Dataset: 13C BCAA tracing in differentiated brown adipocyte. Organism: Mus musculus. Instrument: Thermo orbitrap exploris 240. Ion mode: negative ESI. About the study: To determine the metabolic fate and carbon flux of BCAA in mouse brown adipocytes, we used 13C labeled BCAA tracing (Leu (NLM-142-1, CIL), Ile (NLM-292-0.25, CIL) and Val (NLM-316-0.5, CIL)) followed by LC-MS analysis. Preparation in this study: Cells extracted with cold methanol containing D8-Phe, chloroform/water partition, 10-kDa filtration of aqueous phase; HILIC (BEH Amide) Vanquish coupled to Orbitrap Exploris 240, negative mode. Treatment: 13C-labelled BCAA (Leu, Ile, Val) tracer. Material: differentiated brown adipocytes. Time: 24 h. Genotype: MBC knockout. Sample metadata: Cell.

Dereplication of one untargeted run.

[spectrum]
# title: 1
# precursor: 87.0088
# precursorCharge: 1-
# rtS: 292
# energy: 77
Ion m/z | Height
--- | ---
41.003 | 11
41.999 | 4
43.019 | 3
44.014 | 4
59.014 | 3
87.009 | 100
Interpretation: The ion is C3H3O3-.
Assigned peaks: 41.003: C2HO-; 43.019: C2H3O-; 59.014: C2H3O2-; 87.009: C3H3O3- (precursor)

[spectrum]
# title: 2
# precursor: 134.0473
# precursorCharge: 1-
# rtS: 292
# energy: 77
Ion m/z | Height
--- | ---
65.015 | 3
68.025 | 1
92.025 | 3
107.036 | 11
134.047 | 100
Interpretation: [M-H]- of C5H5N5: Adenine, Nc1nc[nH]c2ncnc1-2.
Assigned peaks: 65.015: C3HN2-; 92.025: C4H2N3-; 107.036: C4H3N4-; 134.047: C5H4N5- (precursor)
Ranked candidates for C5H5N5 [M-H]-: Adenine, Nc1nc[nH]c2ncnc1-2, p=0.95; something else, p=0.05

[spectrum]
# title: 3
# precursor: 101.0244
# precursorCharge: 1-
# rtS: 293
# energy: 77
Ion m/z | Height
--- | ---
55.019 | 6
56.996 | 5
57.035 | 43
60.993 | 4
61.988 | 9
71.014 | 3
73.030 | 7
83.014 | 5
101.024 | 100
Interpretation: The ion is C4H5O3-.
Assigned peaks: 55.019: C3H3O-; 57.035: C3H5O-; 60.993: CHO3-; 71.014: C3H3O2-; 73.030: C3H5O2-; 83.014: C4H3O2-; 101.024: C4H5O3- (precursor)

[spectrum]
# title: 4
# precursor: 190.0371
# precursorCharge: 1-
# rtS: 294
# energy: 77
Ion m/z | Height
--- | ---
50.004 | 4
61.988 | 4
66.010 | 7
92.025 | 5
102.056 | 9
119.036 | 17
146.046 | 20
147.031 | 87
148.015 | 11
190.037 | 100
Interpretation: The ion is C7H4N5O2-.
Assigned peaks: 50.004: C3N-; 92.025: C4H2N3-; 119.036: C5H3N4-; 190.037: C7H4N5O2- (precursor)

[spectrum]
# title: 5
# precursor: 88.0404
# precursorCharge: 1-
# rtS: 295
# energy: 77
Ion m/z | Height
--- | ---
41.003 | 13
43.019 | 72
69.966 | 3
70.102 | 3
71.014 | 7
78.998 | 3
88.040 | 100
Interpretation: The ion is C3H6NO2-.
Assigned peaks: 41.003: C2HO-; 43.019: C2H3O-; 71.014: C3H3O2-; 88.040: C3H6NO2- (precursor)
